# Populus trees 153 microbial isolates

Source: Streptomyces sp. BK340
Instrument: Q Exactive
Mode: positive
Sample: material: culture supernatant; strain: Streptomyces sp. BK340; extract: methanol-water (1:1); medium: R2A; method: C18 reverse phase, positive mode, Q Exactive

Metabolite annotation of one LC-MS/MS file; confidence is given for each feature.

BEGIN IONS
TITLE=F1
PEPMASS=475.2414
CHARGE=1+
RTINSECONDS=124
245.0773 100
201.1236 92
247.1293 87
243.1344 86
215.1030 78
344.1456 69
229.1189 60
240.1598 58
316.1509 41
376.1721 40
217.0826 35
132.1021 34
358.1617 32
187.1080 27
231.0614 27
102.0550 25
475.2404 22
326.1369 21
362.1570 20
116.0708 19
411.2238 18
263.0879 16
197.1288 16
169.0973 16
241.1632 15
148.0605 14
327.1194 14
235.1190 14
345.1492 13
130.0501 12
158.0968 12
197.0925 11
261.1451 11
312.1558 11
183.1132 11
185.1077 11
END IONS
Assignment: Likely formula C20H34N4O9 ([M+H]+, ion C20H35N4O9+). Class: Polypeptides. Confidence 0.97.
Peak formulas, by exact mass: 102.0550: C4H8NO2+; 116.0708: C5H10NO2+; 130.0501: C5H8NO3+; 132.1021: C6H14NO2+; 148.0605: C5H10NO4+; 158.0968: C11H12N+; 169.0973: C8H13N2O2+; 183.1132: C9H15N2O2+; 185.1077: C12H13N2+; 187.1080: C8H15N2O3+; 197.0925: C9H13N2O3+; 197.1288: C10H17N2O2+; 215.1030: C9H15N2O4+; 217.0826: C8H13N2O5+; 229.1189: C10H17N2O4+; 231.0614: C8H11N2O6+; 235.1190: C11H15N4O2+; 240.1598: C13H22NO3+; 243.1344: C11H19N2O4+; 245.0773: C9H13N2O6+; 247.1293: C10H19N2O5+; 261.1451: C11H21N2O5+; 263.0879: C9H15N2O7+; 312.1558: C14H22N3O5+; 316.1509: C13H22N3O6+; 327.1194: C14H19N2O7+; 344.1456: C14H22N3O7+; 358.1617: C15H24N3O7+; 362.1570: C14H24N3O8+; 376.1721: C15H26N3O8+ loss of C5H9NO; 411.2238: C19H31N4O6+ loss of CH2O2 + H2O; 475.2404: C20H35N4O9+ (precursor)

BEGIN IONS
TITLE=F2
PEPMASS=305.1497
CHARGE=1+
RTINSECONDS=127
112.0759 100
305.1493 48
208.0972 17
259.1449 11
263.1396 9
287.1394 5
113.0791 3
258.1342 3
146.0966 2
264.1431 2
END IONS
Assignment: Likely formula C16H20N2O4 ([M+H]+, ion C16H21N2O4+). Class: Carboxylic acids and derivatives. Confidence 0.96.
Structure candidates for C16H20N2O4 [M+H]+, most likely first: CC(=O)N1CCCC1C(=O)NC(Cc1ccccc1)C(=O)O 0.23; CC(=O)NC(Cc1ccccc1)C(=O)N1CCCC1C(=O)O 0.04; none of these 0.73
Peak formulas, by exact mass: 112.0759: C6H10NO+; 208.0972: C11H14NO3+ loss of C5H7NO; 259.1449: C15H19N2O2+ loss of CH2O2; 263.1396: C14H19N2O3+ loss of C2H2O; 287.1394: C16H19N2O3+ loss of H2O; 305.1493: C16H21N2O4+ (precursor)

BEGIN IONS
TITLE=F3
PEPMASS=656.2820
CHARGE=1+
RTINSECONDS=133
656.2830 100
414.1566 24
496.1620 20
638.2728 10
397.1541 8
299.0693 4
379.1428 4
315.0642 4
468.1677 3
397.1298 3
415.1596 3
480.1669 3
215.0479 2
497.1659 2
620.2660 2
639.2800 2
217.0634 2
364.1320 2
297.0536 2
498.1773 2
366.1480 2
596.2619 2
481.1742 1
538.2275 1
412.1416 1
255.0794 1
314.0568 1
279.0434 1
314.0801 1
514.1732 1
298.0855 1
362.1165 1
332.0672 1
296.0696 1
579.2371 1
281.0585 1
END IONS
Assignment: Formula only (level 4): ion C33H41F2N5O5P+; adduct uncertain.
Peak formulas, by exact mass: 638.2728: C33H39F2N5O4P+ loss of H2O; 656.2830: C33H41F2N5O5P+ (precursor)
